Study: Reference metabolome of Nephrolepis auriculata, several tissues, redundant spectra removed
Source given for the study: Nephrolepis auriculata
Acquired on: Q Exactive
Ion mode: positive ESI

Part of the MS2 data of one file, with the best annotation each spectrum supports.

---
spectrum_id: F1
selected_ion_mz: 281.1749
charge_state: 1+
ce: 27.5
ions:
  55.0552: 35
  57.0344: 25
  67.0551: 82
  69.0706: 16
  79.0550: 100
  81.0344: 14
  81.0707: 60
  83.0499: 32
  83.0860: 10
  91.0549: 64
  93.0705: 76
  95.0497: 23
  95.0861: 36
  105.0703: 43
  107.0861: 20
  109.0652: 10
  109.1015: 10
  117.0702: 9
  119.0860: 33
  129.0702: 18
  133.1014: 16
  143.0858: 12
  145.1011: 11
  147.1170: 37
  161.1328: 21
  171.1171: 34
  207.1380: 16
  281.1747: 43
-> Ion formula C16H25O4+; adduct and structure open. Estimated probability 1.00.

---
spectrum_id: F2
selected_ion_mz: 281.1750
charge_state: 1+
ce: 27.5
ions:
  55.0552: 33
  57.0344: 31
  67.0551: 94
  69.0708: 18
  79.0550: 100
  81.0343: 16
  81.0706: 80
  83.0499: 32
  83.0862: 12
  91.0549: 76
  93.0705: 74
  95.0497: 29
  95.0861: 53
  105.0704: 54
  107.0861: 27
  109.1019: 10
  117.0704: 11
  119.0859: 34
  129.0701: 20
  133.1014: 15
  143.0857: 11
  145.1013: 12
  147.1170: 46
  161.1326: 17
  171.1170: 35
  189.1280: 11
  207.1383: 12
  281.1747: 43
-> Main product ions: 105.0704 C8H9+, 93.0705 C7H9+, 91.0549 C7H7+, 81.0706 C6H9+, 79.0550 C6H7+, 67.0551 C5H7+. Ion formula C16H25O4+; adduct and structure open. Estimated probability 1.00.

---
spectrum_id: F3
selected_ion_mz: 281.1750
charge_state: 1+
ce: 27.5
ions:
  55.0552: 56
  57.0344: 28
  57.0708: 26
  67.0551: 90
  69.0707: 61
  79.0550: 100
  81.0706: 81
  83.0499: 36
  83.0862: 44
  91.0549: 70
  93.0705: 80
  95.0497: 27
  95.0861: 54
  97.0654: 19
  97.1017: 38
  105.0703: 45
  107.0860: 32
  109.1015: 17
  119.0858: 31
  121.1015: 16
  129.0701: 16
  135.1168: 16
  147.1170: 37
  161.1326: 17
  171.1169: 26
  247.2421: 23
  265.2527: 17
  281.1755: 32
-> Peaks explained: 93.0705 C7H9+, 81.0706 C6H9+, 79.0550 C6H7+, 67.0551 C5H7+. Ion formula C16H25O4+; adduct and structure open. Estimated probability 1.00.

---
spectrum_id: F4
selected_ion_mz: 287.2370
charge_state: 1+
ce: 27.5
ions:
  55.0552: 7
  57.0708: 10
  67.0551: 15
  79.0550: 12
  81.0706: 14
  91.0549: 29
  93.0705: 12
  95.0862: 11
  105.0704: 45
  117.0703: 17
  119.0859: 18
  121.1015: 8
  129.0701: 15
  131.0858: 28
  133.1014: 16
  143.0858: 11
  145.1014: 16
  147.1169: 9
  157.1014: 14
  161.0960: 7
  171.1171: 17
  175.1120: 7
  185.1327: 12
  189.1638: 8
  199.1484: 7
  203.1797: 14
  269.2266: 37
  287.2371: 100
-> Fragments: 269.2266 C20H29+, 131.0858 C10H11+, 119.0859 C9H11+, 117.0703 C9H9+, 105.0704 C8H9+, 91.0549 C7H7+. Ion formula C20H31O+; adduct and structure open. Estimated probability 1.00.

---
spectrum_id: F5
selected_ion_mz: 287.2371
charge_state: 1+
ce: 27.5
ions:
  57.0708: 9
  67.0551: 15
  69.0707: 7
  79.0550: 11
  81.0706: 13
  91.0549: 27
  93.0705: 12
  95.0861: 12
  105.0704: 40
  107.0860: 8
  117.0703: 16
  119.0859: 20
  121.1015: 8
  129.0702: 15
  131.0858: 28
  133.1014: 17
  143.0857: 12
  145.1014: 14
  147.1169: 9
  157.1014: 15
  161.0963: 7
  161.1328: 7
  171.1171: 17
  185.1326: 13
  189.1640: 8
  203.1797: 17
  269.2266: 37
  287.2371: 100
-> Ion formula C20H31O+; adduct and structure open. Estimated probability 1.00.

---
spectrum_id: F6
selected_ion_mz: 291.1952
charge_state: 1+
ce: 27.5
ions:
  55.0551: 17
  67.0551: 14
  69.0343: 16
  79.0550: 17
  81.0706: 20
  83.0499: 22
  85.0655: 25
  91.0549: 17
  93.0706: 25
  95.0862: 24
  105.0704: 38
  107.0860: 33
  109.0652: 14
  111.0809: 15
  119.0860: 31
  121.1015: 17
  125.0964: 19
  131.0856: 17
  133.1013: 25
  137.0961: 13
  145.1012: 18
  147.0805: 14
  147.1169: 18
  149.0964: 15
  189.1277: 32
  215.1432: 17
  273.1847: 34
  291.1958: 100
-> Ion formula C18H27O3+; adduct and structure open. Estimated probability 0.99.

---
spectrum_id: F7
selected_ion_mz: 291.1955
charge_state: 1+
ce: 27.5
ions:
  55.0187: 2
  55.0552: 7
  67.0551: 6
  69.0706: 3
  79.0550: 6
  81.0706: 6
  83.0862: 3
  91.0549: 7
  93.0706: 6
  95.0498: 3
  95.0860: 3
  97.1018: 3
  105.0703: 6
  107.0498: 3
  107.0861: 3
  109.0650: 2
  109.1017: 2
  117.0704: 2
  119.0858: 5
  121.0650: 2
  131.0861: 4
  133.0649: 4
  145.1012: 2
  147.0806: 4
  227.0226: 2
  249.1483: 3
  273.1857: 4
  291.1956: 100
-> Fragments: 105.0703 C8H9+, 93.0706 C7H9+, 91.0549 C7H7+, 81.0706 C6H9+, 79.0550 C6H7+, 55.0552 C4H7+. Ion formula C18H27O3+; adduct and structure open. Estimated probability 1.00.

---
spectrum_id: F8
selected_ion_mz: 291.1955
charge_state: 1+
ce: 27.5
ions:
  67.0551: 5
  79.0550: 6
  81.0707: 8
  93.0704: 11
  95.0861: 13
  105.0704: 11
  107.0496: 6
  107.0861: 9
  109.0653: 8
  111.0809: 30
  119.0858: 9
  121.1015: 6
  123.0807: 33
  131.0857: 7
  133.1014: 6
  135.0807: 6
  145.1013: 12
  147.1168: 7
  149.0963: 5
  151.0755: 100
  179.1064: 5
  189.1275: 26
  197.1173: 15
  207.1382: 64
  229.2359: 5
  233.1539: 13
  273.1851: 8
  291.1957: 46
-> Assigned ions: 207.1382 C13H19O2+, 151.0755 C9H11O2+, 123.0807 C8H11O+. Ion formula C18H27O3+; adduct and structure open. Estimated probability 0.99.

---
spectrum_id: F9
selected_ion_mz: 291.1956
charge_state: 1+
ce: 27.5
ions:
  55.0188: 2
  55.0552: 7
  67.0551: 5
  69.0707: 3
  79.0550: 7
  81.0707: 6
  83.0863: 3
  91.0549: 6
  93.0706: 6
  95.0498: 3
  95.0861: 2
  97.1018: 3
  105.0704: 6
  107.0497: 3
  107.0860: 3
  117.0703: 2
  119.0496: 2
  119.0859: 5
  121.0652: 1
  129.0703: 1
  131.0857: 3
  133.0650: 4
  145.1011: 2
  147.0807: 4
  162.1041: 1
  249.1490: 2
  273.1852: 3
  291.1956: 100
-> Fragment formulas: 79.0550 C6H7+, 55.0552 C4H7+. Ion formula C18H27O3+; adduct and structure open. Estimated probability 1.00.

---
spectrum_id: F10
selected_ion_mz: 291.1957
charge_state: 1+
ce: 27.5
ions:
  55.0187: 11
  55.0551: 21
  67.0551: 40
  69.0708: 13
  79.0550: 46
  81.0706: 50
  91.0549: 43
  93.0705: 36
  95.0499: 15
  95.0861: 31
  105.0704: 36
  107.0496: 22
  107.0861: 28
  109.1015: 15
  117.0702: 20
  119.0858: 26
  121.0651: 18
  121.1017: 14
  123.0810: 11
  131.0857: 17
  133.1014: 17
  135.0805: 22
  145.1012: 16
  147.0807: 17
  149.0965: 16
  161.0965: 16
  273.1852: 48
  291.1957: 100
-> Peaks explained: 273.1852 C18H25O2+, 81.0706 C6H9+. Ion formula C18H27O3+; adduct and structure open. Estimated probability 1.00.

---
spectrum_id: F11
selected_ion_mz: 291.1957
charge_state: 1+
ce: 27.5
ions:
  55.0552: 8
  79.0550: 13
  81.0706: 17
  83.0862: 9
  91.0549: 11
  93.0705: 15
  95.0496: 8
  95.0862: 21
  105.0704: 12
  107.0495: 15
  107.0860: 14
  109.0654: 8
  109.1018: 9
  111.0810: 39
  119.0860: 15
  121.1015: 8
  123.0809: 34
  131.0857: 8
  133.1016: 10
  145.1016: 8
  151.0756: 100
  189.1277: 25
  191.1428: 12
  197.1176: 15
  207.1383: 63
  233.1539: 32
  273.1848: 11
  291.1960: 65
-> Peaks explained: 207.1383 C13H19O2+, 151.0756 C9H11O2+, 123.0809 C8H11O+, 111.0810 C7H11O+. Ion formula C18H27O3+; adduct and structure open. Estimated probability 0.99.

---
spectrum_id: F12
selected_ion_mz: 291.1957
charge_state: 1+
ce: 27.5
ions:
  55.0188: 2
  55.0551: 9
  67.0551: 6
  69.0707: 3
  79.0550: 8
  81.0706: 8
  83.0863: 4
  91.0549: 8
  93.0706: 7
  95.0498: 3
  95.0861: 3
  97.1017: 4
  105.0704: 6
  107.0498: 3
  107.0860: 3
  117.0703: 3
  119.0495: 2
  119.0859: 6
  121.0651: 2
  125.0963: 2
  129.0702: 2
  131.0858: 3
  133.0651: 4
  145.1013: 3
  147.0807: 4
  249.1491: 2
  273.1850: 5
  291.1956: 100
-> Fragments: 91.0549 C7H7+, 81.0706 C6H9+, 79.0550 C6H7+, 55.0551 C4H7+. Ion formula C18H27O3+; adduct and structure open. Estimated probability 1.00.

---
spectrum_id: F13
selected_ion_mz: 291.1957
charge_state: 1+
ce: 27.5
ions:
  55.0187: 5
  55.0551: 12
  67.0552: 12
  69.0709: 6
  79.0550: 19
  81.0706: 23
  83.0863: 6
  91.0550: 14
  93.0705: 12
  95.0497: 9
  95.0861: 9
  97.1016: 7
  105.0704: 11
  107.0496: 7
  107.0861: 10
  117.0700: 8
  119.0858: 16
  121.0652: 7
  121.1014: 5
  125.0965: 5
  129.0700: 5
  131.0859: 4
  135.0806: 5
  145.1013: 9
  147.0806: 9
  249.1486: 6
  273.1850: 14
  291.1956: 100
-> Main product ions: 119.0858 C9H11+, 81.0706 C6H9+, 79.0550 C6H7+. Ion formula C18H27O3+; adduct and structure open. Estimated probability 1.00.

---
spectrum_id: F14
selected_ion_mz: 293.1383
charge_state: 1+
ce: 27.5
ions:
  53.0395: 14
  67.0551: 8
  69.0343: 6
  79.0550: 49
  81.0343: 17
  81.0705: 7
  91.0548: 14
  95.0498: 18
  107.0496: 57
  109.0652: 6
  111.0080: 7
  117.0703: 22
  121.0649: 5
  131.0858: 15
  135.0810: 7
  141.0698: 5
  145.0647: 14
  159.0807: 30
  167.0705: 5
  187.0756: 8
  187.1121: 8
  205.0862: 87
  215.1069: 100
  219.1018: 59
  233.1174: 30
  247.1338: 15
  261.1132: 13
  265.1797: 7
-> Ion formula C16H21O5+; adduct and structure open. Estimated probability 0.99.

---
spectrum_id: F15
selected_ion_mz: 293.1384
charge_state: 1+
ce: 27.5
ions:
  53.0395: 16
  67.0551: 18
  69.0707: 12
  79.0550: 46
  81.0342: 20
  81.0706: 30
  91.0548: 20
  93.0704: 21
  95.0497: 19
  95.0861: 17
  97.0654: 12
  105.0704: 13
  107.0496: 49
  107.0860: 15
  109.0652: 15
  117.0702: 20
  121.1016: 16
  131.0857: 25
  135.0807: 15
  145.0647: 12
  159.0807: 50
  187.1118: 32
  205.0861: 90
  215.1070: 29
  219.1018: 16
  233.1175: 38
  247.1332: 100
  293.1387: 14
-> Fragment formulas: 247.1332 C15H19O3+, 205.0861 C12H13O3+, 159.0807 C11H11O+. Ion formula C16H21O5+; adduct and structure open. Estimated probability 0.96.

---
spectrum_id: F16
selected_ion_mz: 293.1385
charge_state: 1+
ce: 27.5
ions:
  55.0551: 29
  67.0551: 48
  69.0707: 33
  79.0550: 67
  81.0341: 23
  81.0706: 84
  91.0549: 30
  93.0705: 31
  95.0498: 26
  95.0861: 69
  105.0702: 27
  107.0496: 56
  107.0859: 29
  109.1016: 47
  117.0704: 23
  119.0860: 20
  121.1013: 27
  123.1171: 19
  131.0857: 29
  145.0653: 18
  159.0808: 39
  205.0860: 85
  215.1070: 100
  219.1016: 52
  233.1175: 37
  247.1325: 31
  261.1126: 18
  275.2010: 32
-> Assigned ions: 215.1070 C14H15O2+, 205.0860 C12H13O3+, 95.0861 C7H11+, 81.0706 C6H9+. Ion formula C16H21O5+; adduct and structure open. Estimated probability 0.99.

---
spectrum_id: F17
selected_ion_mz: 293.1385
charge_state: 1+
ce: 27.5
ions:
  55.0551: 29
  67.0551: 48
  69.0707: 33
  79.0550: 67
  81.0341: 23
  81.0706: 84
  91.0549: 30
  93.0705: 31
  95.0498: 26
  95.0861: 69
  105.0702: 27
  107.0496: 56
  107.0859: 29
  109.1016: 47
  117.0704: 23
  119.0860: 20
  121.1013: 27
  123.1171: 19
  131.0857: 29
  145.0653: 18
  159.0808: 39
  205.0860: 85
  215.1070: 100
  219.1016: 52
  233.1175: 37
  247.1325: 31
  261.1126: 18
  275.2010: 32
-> Assigned ions: 215.1070 C14H15O2+, 205.0860 C12H13O3+, 81.0706 C6H9+. Ion formula C16H21O5+; adduct and structure open. Estimated probability 0.99.

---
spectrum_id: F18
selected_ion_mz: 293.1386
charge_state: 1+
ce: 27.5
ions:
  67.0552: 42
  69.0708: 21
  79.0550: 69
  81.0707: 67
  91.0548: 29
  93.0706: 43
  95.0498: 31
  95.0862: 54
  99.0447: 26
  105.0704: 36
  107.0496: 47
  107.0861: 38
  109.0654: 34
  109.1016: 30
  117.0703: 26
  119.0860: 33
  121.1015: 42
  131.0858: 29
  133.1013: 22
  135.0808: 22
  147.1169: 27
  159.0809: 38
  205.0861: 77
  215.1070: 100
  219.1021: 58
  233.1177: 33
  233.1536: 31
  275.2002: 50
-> Assigned ions: 215.1070 C14H15O2+, 205.0861 C12H13O3+, 79.0550 C6H7+. Ion formula C16H21O5+; adduct and structure open. Estimated probability 0.99.

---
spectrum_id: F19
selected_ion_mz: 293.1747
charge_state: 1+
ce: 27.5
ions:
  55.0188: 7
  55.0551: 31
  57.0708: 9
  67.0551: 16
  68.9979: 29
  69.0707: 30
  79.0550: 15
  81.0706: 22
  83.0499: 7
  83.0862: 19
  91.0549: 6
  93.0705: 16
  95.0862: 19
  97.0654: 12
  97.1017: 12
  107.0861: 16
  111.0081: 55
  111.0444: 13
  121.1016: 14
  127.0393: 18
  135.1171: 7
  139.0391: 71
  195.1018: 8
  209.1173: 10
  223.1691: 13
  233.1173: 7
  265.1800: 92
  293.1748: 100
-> Fragments: 265.1800 C16H25O3+, 139.0391 C7H7O3+, 111.0081 C5H3O3+, 69.0707 C5H9+, 68.9979 C3HO2+, 55.0551 C4H7+. Ion formula C17H25O4+; adduct and structure open. Estimated probability 0.99.

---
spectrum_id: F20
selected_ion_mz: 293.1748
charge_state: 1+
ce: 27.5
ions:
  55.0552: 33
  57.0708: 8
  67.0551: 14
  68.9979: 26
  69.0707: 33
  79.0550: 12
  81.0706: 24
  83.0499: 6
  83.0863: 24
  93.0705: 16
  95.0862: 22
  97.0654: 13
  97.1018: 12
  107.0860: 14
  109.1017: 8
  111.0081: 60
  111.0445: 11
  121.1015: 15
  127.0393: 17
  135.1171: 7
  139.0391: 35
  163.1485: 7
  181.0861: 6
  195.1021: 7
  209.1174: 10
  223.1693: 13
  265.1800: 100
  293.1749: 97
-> Fragment formulas: 265.1800 C16H25O3+, 111.0081 C5H3O3+. Ion formula C17H25O4+; adduct and structure open. Estimated probability 0.99.

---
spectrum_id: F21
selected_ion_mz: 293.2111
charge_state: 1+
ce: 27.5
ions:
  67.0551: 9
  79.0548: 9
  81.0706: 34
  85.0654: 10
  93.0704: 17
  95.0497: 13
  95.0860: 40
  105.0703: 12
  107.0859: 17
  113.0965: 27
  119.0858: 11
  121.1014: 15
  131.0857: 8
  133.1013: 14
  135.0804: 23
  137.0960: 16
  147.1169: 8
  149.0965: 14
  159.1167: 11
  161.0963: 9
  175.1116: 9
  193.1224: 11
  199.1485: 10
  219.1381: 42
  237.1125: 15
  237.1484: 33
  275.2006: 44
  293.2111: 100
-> Fragments: 275.2006 C18H27O2+, 219.1381 C14H19O2+. Ion formula C18H29O3+; adduct and structure open. Estimated probability 1.00.
Chance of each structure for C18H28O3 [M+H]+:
- CC(=O)CCC1C(C)=CC(=O)C2C(C)(C)CC(O)CC12C (0.07)
- FA 18:4+1O, CCC=CCC1C(=O)C=CC1CCCCCCCC(=O)O (0.07)
- not listed (0.86)

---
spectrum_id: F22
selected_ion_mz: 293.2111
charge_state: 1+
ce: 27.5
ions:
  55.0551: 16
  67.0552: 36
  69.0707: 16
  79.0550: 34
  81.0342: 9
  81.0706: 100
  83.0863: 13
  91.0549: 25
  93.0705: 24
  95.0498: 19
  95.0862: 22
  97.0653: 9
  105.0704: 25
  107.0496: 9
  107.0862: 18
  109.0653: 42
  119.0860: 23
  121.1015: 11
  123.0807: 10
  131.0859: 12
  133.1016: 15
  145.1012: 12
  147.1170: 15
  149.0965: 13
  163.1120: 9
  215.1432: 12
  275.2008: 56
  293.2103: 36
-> Ion formula C18H29O3+; adduct and structure open. Likely class: Fatty Acyls. Estimated probability 1.00.
